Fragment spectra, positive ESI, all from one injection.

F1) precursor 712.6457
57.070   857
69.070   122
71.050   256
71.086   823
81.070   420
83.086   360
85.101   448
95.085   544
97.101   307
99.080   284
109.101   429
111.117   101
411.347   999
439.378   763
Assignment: C43H86NO6+; most likely C43H82O6 as [M+NH4]+. No structure assigned. Likely class: Glycerolipids. (p = 0.99). Retention time: 10.2 min.
Annotated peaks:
57.070 = C4H9+
69.070 = C5H9+
71.050 = C4H7O+
71.086 = C5H11+
81.070 = C6H9+
83.086 = C6H11+
85.101 = C6H13+
95.085 = C7H11+
97.101 = C7H13+
99.080 = C6H11O+
109.101 = C8H13+
111.117 = C8H15+
411.347 = C25H47O4+
439.378 = C27H51O4+

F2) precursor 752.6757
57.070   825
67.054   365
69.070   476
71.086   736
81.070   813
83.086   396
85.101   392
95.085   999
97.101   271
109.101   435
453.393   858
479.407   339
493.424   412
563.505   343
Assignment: Lipid: TG 43:1 (C46H86O6, [M+NH4]+). Sum composition; the individual chains are not resolved. Retention time: 10.3 min.
Annotated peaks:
57.070 = C4H9+
67.054 = C5H7+
69.070 = C5H9+
71.086 = C5H11+
81.070 = C6H9+
83.086 = C6H11+
85.101 = C6H13+
95.085 = C7H11+
97.101 = C7H13+
109.101 = C8H13+
453.393 = C28H53O4+
479.407 = C30H55O4+
493.424 = C31H57O4+
563.505 = C36H67O4+

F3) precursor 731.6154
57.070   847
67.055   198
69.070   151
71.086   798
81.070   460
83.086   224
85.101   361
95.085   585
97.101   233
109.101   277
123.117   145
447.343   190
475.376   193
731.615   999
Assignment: Ion formula probably C44H84NaO6+. Retention time: 10.4 min.
Annotated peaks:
57.070 = C4H9+
67.055 = C5H7+
69.070 = C5H9+
71.086 = C5H11+
81.070 = C6H9+
83.086 = C6H11+
85.101 = C6H13+
95.085 = C7H11+
97.101 = C7H13+
109.101 = C8H13+
123.117 = C9H15+
447.343 = C26H48NaO4+
475.376 = C28H52NaO4+
731.615 = C44H84NaO6+ precursor

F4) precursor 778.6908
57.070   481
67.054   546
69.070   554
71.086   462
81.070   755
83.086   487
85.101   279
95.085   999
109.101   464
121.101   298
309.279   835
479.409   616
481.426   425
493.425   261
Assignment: Lipid: TG 45:2 (C48H88O6, [M+NH4]+). Retention time: 10.4 min.
Annotated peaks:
57.070 = C4H9+
67.054 = C5H7+
69.070 = C5H9+
71.086 = C5H11+
81.070 = C6H9+
83.086 = C6H11+
85.101 = C6H13+
95.085 = C7H11+
109.101 = C8H13+
121.101 = C9H13+
309.279 = C20H37O2+
479.409 = C30H55O4+
481.426 = C30H57O4+
493.425 = C31H57O4+

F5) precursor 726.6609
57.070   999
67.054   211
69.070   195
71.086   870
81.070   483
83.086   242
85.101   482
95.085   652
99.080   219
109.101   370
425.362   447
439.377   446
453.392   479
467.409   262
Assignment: Lipid: TG 41:0 (C44H84O6, [M+NH4]+). Retention time: 10.4 min.
Annotated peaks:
57.070 = C4H9+
67.054 = C5H7+
69.070 = C5H9+
71.086 = C5H11+
81.070 = C6H9+
83.086 = C6H11+
85.101 = C6H13+
95.085 = C7H11+
99.080 = C6H11O+
109.101 = C8H13+
425.362 = C26H49O4+
439.377 = C27H51O4+
453.392 = C28H53O4+
467.409 = C29H55O4+

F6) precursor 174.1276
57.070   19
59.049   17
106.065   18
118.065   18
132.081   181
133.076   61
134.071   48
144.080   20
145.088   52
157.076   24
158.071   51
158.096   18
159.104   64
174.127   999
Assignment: C12H16N+; most likely C12H15N as [M+H]+. No structure assigned. (p = 0.93). Retention time: 10.5 min.
Candidates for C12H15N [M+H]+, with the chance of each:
2,2,4-Trimethyl-1,2-dihydroquinoline, CC1=CC(C)(C)Nc2ccccc21, p=43%
other, p=57%
Annotated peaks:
57.070 = C4H9+
106.065 = C7H8N+
118.065 = C8H8N+
132.081 = C9H10N+
144.080 = C10H10N+
145.088 = C10H11N+•
158.096 = C11H12N+
159.104 = C11H13N+•
174.127 = C12H16N+ precursor

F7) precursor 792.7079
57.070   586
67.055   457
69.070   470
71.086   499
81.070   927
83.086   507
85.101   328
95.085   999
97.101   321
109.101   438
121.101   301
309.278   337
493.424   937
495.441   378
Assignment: Level 3: TG 46:2 | C49H90O6 | [M+NH4]+. Retention time: 10.6 min.
Annotated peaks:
57.070 = C4H9+
67.055 = C5H7+
69.070 = C5H9+
71.086 = C5H11+
81.070 = C6H9+
83.086 = C6H11+
85.101 = C6H13+
95.085 = C7H11+
97.101 = C7H13+
109.101 = C8H13+
121.101 = C9H13+
309.278 = C20H37O2+
493.424 = C31H57O4+
495.441 = C31H59O4+

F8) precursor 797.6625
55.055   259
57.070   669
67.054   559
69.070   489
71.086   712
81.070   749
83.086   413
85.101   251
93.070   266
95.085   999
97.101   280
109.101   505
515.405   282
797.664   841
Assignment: C49H90NaO6+; most likely C49H90O6 as [M+Na]+. No structure assigned. Likely class: Glycerolipids. (p = 0.93). Retention time: 10.6 min.
Annotated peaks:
55.055 = C4H7+
57.070 = C4H9+
67.054 = C5H7+
69.070 = C5H9+
71.086 = C5H11+
81.070 = C6H9+
83.086 = C6H11+
85.101 = C6H13+
93.070 = C7H9+
95.085 = C7H11+
97.101 = C7H13+
109.101 = C8H13+
515.405 = C31H56NaO4+
797.664 = C49H90NaO6+ precursor

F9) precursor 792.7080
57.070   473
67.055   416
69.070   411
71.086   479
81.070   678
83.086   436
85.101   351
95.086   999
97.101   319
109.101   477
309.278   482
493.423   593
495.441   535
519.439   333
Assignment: [M+NH4]+ of TG 46:2, C49H90O6 (rule-based lipid annotation). Retention time: 11.1 min.
Annotated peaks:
57.070 = C4H9+
67.055 = C5H7+
69.070 = C5H9+
71.086 = C5H11+
81.070 = C6H9+
83.086 = C6H11+
85.101 = C6H13+
95.086 = C7H11+
97.101 = C7H13+
109.101 = C8H13+
309.278 = C20H37O2+
493.423 = C31H57O4+
495.441 = C31H59O4+
519.439 = C33H59O4+

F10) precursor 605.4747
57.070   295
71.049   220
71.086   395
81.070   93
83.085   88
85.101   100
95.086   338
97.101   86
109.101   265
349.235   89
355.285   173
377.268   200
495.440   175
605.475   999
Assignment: C35H66NaO6+; most likely C35H66O6 as [M+Na]+. No structure assigned. Likely class: Glycerolipids. (p = 0.98). Retention time: 11.1 min.
Annotated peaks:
57.070 = C4H9+
71.049 = C4H7O+
71.086 = C5H11+
81.070 = C6H9+
83.085 = C6H11+
85.101 = C6H13+
95.086 = C7H11+
97.101 = C7H13+
109.101 = C8H13+
349.235 = C19H34NaO4+
355.285 = C21H39O4+
377.268 = C21H38NaO4+
605.475 = C35H66NaO6+ precursor

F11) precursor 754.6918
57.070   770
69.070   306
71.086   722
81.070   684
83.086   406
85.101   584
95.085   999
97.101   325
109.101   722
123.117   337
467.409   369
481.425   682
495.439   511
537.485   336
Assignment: Level 3: TG 43:0 | C46H88O6 | [M+NH4]+. Sum composition; the individual chains are not resolved. Retention time: 11.4 min.
Annotated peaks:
57.070 = C4H9+
69.070 = C5H9+
71.086 = C5H11+
81.070 = C6H9+
83.086 = C6H11+
85.101 = C6H13+
95.085 = C7H11+
97.101 = C7H13+
109.101 = C8H13+
123.117 = C9H15+
467.409 = C29H55O4+
481.425 = C30H57O4+
495.439 = C31H59O4+
537.485 = C34H65O4+

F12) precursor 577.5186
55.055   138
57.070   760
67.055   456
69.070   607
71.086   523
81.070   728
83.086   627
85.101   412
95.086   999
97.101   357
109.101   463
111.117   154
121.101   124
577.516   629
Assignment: Ion formula probably C37H69O4+. Retention time: 11.6 min.
Annotated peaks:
55.055 = C4H7+
57.070 = C4H9+
67.055 = C5H7+
69.070 = C5H9+
71.086 = C5H11+
81.070 = C6H9+
83.086 = C6H11+
85.101 = C6H13+
95.086 = C7H11+
97.101 = C7H13+
109.101 = C8H13+
111.117 = C8H15+
121.101 = C9H13+
577.516 = C37H69O4+ precursor

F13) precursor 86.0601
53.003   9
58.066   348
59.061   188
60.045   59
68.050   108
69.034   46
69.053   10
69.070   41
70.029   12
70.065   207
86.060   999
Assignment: C4H8NO+; most likely C4H7NO as [M+H]+. No structure assigned. (p = 0.96). Retention time: 11.8 min.
Candidates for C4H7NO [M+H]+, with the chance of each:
3-iminobutan-2-one, CC(=N)C(C)=O, p=4%
2-Methyl-2-oxazoline, CC1=NCCO1, p=4%
Methacrylamide, C=C(C)C(N)=O, p=4%
other, p=88%
Annotated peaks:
58.066 = C3H8N+
60.045 = C2H6NO+
68.050 = C4H6N+
69.034 = C4H5O+
86.060 = C4H8NO+ precursor

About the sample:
Acquired on: Q Exactive
Method: C18 RP-UHPLC positive, Q Exactive
Run type: blank
Data set: cheese cultures - Jan 2018
